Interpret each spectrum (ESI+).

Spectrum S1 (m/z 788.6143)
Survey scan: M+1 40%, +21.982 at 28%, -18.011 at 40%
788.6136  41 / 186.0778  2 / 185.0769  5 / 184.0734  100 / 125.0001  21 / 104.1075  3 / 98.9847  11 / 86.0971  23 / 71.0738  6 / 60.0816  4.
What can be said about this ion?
Lipid: PC 36:1 (C44H86NO8P, [M+H]+). Retention 181 s.
Peak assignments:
86.0971: C5H12N+
98.9847: H4O4P+
125.0001: C2H6O4P+
184.0734: C5H15NO4P+
788.6136: C44H87NO8P+ precursor

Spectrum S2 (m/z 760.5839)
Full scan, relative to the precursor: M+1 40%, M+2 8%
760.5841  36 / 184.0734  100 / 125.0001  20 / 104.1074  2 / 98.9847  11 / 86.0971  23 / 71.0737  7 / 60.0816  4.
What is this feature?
Lipid: PC 34:1 (C42H82NO8P, [M+H]+). Retention 194 s.
Peak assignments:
86.0971: C5H12N+
98.9847: H4O4P+
125.0001: C2H6O4P+
184.0734: C5H15NO4P+
760.5841: C42H83NO8P+ precursor

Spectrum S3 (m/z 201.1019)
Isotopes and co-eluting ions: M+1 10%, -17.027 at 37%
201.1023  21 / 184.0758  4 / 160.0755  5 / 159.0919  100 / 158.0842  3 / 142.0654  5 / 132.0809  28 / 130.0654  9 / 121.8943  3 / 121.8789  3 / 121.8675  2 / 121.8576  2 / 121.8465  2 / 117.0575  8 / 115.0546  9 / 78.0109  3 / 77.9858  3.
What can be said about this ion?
The ion is C12H13N2O+. Possibly formed in the source. Confidence 0.99. Retention 196 s.
Peak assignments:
115.0546: C9H7+ loss of C3H6N2O
130.0654: C9H8N+ loss of C3H5NO
132.0809: C9H10N+ loss of C3H3NO
142.0654: C10H8N+ loss of C2H5NO
159.0919: C10H11N2+ loss of C2H2O
201.1023: C12H13N2O+ precursor

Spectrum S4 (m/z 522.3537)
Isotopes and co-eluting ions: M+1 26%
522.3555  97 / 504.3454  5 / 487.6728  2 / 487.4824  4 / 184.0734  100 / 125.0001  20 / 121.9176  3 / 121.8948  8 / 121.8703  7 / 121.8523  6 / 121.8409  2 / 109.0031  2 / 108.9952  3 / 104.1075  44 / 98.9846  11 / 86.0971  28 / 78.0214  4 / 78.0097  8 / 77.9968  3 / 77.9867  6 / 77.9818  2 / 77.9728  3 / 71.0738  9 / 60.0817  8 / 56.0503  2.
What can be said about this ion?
Level 3: LPC 18:1 | C26H52NO7P | [M+H]+. Retention 196 s.
Peak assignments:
60.0817: C3H10N+
86.0971: C5H12N+
98.9846: H4O4P+
104.1075: C5H14NO+
125.0001: C2H6O4P+
184.0734: C5H15NO4P+
522.3555: C26H53NO7P+ precursor

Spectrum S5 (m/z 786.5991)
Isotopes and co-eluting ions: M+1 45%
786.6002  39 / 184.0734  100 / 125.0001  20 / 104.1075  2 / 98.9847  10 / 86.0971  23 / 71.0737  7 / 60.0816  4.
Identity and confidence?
Level 3: PC 36:2 | C44H84NO8P | [M+H]+. Retention 199 s.
Peak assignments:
86.0971: C5H12N+
98.9847: H4O4P+
125.0001: C2H6O4P+
184.0734: C5H15NO4P+
786.6002: C44H85NO8P+ precursor

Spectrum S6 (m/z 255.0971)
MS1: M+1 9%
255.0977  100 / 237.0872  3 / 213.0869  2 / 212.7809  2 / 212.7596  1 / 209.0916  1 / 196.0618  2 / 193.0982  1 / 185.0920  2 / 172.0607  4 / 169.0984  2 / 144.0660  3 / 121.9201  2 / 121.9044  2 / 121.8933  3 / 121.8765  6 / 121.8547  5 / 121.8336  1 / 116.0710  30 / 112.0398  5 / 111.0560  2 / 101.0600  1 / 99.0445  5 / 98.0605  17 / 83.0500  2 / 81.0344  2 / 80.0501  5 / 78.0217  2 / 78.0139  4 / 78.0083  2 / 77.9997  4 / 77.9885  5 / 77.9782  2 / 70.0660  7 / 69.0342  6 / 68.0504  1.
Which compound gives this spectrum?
Best ion formula, uncertain: C11H15N2O5+. Confidence 0.87. Retention 199 s.
Peak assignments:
68.0504: C4H6N+ loss of C7H9NO5
69.0342: C4H5O+ loss of C7H10N2O4
70.0660: C4H8N+ loss of C7H7NO5
80.0501: C5H6N+ loss of C6H9NO5
81.0344: C5H5O+ loss of C6H10N2O4
83.0500: C5H7O+ loss of C6H8N2O4
98.0605: C5H8NO+ loss of C6H7NO4
99.0445: C5H7O2+ loss of C6H8N2O3
101.0600: C5H9O2+ loss of C6H6N2O3
111.0560: C5H7N2O+ loss of C6H8O4
112.0398: C5H6NO2+ loss of C6H9NO3
116.0710: C5H10NO2+ loss of C6H5NO3
144.0660: C6H10NO3+ loss of C5H5NO2
169.0984: C8H13N2O2+ loss of C3H2O3
172.0607: C7H10NO4+ loss of C4H5NO
193.0982: C10H13N2O2+ loss of CH2O3
196.0618: C9H10NO4+ loss of C2H5NO
255.0977: C11H15N2O5+ precursor

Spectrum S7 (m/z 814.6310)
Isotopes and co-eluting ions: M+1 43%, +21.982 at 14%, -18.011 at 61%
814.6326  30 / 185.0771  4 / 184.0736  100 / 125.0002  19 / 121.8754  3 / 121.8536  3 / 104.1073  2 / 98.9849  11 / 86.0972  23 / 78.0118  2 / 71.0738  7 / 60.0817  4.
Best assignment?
Level 3: PC 38:2 | C46H88NO8P | [M+H]+. Retention 215 s.
Peak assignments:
60.0817: C3H10N+
86.0972: C5H12N+
98.9849: H4O4P+
125.0002: C2H6O4P+
184.0736: C5H15NO4P+
814.6326: C46H89NO8P+ precursor

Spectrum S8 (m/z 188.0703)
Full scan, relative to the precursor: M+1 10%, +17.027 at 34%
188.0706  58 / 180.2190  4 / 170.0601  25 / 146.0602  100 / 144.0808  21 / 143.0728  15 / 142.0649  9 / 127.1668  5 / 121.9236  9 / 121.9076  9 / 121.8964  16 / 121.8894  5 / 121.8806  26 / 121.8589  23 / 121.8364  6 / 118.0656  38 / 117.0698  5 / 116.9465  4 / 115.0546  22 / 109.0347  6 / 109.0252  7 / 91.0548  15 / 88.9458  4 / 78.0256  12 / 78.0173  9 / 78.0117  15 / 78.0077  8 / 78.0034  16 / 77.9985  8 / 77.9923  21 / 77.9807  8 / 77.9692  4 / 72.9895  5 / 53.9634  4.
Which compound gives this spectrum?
The ion is C11H10NO2+. Confidence 0.99. Retention 258 s.
Peak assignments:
77.9985: C4NO+ loss of C7H10O
91.0548: C7H7+ loss of C4H3NO2
115.0546: C9H7+ loss of C2H3NO2
117.0698: C9H9+ loss of C2HNO2
118.0656: C8H8N+ loss of C3H2O2
142.0649: C10H8N+ loss of CH2O2
143.0728: C10H9N+•
144.0808: C10H10N+ loss of CO2
146.0602: C9H8NO+ loss of C2H2O
170.0601: C11H8NO+ loss of H2O
188.0706: C11H10NO2+ precursor

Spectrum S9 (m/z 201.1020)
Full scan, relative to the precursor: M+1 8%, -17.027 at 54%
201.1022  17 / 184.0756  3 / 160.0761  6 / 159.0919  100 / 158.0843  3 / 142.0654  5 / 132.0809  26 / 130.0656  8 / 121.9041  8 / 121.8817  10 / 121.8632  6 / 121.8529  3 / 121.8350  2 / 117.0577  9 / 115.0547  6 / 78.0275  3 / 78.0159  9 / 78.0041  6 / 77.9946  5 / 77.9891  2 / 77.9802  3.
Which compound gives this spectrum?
The ion is C12H13N2O+. Confidence 0.99. Retention 273 s.
Peak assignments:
115.0547: C9H7+ loss of C3H6N2O
130.0656: C9H8N+ loss of C3H5NO
132.0809: C9H10N+ loss of C3H3NO
142.0654: C10H8N+ loss of C2H5NO
159.0919: C10H11N2+ loss of C2H2O
160.0761: C10H10NO+ loss of C2H3N
201.1022: C12H13N2O+ precursor

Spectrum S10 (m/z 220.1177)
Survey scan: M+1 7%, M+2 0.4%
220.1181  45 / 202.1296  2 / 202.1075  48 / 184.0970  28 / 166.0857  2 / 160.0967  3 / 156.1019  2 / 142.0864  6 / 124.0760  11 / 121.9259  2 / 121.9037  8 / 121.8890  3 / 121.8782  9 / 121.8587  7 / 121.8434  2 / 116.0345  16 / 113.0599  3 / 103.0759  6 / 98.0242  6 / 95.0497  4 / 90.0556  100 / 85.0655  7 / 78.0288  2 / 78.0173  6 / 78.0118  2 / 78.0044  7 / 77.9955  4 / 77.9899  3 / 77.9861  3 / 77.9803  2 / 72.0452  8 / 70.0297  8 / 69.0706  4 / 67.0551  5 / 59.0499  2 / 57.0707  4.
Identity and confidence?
Neutral formula C9H17NO5 ([M+H]+); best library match pantothenic acid, SMILES CC(C)(CO)C(O)C(=O)NCCC(=O)O. Compound class: Organooxygen compounds. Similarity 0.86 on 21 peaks. Retention 364 s.
Peak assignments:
57.0707: C4H9+ loss of C5H9NO5
59.0499: C3H7O+ loss of C6H11NO4
67.0551: C5H7+ loss of C4H11NO5
69.0706: C5H9+ loss of C4H9NO5
70.0297: C3H4NO+ loss of C6H14O4
72.0452: C3H6NO+ loss of C6H12O4
85.0655: C5H9O+ loss of C4H9NO4
90.0556: C3H8NO2+ loss of C6H10O3
95.0497: C6H7O+ loss of C3H11NO4
98.0242: C4H4NO2+ loss of C5H14O3
103.0759: C5H11O2+ loss of C4H7NO3
113.0599: C6H9O2+ loss of C3H9NO3
116.0345: C4H6NO3+ loss of C5H12O2
124.0760: C7H10NO+ loss of C2H8O4
142.0864: C7H12NO2+ loss of C2H6O3
156.1019: C8H14NO2+ loss of CH2O2 + H2O
160.0967: C7H14NO3+ loss of C2H4O2
184.0970: C9H14NO3+ loss of 2 H2O
202.1075: C9H16NO4+ loss of H2O
220.1181: C9H18NO5+ precursor

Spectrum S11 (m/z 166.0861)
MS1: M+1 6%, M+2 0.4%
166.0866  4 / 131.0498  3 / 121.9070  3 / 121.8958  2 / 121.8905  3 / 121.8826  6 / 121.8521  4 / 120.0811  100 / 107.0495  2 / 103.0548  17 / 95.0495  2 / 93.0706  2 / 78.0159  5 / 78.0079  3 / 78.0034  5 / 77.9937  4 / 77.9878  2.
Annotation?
Phenylalanine, NC(Cc1ccccc1)C(=O)O; C9H11NO2, [M+H]+. No standard was run. Class: Carboxylic acids and derivatives. Confidence 0.92. Retention 395 s.
Chance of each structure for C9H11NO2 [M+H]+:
0.92 Phenylalanine, NC(Cc1ccccc1)C(=O)O
0.08 other
Peak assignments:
103.0548: C8H7+ loss of CH5NO2
120.0811: C8H10N+ phenylalanine immonium
166.0866: C9H12NO2+ precursor

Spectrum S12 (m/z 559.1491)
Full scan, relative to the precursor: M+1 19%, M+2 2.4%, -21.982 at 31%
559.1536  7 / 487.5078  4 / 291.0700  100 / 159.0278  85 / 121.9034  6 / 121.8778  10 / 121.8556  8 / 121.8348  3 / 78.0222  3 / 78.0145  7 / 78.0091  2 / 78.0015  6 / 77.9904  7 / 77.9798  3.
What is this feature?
The ion is C20H24N8NaO10+. This ion alone may not settle the call. Confidence 0.96. Retention 462 s.

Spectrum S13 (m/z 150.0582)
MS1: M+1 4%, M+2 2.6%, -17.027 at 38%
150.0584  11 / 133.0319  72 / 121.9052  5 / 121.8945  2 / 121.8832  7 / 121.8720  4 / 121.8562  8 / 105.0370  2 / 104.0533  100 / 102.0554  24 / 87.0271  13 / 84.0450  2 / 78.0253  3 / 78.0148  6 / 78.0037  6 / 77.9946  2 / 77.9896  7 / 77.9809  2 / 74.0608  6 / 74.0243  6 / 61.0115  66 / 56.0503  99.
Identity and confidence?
C5H11NO2S, seen as [M+H]+. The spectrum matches Methionine, S(C)CCC(N)C(=O)O (MSI level 2). (Organic acids and derivatives > Carboxylic acids and derivatives). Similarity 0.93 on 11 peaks. Retention 481 s.
Peak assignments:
56.0503: C3H6N+ loss of C2H6O2S
61.0115: C2H5S+ loss of C3H7NO2
74.0243: C2H4NO2+ loss of C3H8S
74.0608: C3H8NO+ loss of C2H4OS
84.0450: C4H6NO+ loss of CH6OS
87.0271: C4H7S+ loss of CH5NO2
102.0554: C4H8NO2+ loss of CH4S
104.0533: C4H10NS+ loss of CH2O2
105.0370: C4H9OS+ loss of CH3NO
133.0319: C5H9O2S+ loss of NH3
150.0584: C5H12NO2S+ precursor

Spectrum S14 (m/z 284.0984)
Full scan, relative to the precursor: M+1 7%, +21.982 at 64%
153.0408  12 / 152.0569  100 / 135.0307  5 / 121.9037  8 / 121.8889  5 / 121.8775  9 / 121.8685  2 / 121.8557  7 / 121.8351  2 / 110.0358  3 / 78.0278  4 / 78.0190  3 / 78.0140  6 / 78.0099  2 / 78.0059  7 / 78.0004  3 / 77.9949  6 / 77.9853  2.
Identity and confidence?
Likely formula C10H13N5O5 ([M+H]+, ion C10H14N5O5+). Class: Purine nucleosides. Confidence 0.95. Retention 545 s.
Chance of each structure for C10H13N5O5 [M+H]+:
0.41 Guanosine, Nc1nc2c(ncn2C2OC(CO)C(O)C2O)c(=O)[nH]1
0.59 other
Peak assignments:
135.0307: C5H3N4O+ loss of C5H11NO4
152.0569: C5H6N5O+ loss of C5H8O4
153.0408: C5H5N4O2+ loss of C5H9NO3

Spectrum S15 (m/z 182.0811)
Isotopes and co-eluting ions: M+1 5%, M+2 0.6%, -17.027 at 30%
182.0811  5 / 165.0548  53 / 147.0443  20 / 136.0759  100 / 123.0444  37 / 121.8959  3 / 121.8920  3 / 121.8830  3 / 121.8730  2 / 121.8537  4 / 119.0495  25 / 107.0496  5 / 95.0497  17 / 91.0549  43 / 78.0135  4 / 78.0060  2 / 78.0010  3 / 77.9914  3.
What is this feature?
Putatively Tyrosine (C9H11NO3, [M+H]+): NC(Cc1ccc(O)cc1)C(=O)O. Compound class: Organic acids and derivatives > Carboxylic acids and derivatives. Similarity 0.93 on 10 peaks. Retention 568 s.
Peak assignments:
91.0549: C7H7+ loss of C2H5NO3
95.0497: C6H7O+ loss of C3H5NO2
107.0496: C7H7O+ loss of C2H5NO2
119.0495: C8H7O+ loss of CH5NO2
123.0444: C7H7O2+ loss of C2H5NO
136.0759: C8H10NO+ loss of CH2O2
147.0443: C9H7O2+ loss of H2O + NH3
165.0548: C9H9O3+ loss of NH3
182.0811: C9H12NO3+ precursor

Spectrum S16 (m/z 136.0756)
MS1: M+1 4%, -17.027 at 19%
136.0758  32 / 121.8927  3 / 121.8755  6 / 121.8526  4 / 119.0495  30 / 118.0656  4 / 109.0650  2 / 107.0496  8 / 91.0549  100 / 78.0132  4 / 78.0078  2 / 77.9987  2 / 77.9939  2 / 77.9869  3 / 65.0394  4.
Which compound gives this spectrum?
The ion is C8H10NO+. Possibly formed in the source. Confidence 1.00. Retention 570 s.
Peak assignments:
65.0394: C5H5+ loss of C3H5NO
91.0549: C7H7+ loss of CH3NO
107.0496: C7H7O+ loss of CH3N
119.0495: C8H7O+ loss of NH3
136.0758: C8H10NO+ precursor

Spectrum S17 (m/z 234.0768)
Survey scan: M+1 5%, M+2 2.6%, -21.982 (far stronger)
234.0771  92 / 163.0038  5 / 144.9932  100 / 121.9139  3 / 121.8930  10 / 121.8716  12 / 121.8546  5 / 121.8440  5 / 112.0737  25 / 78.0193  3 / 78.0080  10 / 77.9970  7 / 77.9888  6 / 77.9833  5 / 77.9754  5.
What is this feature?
The ion is C7H17NNaO4S+. Class: Organic sulfonic acids and derivatives. This ion alone may not settle the call. Confidence 0.96. Retention 628 s.
Peak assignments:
112.0737: C4H11NNaO+ loss of C3H6O3S
144.9932: C3H6NaO3S+ loss of C4H11NO
163.0038: C3H8NaO4S+ loss of C4H9N
234.0771: C7H17NNaO4S+ precursor

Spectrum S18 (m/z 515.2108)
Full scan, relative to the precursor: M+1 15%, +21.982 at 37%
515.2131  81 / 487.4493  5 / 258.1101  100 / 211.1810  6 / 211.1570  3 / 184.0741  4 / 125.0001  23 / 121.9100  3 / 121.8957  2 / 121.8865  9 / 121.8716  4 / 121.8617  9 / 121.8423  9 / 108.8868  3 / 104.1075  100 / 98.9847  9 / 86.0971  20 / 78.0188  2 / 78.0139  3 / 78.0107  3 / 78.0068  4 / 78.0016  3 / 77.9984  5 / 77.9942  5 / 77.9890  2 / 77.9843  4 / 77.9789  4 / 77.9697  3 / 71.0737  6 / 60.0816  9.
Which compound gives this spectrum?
The ion is C16H41N2O12P2+. Class: Glycerophospholipids. Confidence 0.96. Retention 659 s.
Peak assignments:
60.0816: C3H10N+
77.9984: C4NO+
86.0971: C5H12N+
98.9847: H4O4P+
104.1075: C5H14NO+
125.0001: C2H6O4P+
184.0741: C5H15NO4P+
211.1810: C12H23N2O+
258.1101: C12H18O6+•
515.2131: C16H41N2O12P2+ precursor

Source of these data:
Species: Mus musculus
Acquired on: Thermo Q Exactive HF hybrid Orbitrap
Run details: material: cultured cells; treatment: DRP-104 (sirpiglenastat, DON pro-drug); chromatography: HILIC; SeQuant ZIC- pHILIC (150 x 2.1mm, 5um)
Dataset: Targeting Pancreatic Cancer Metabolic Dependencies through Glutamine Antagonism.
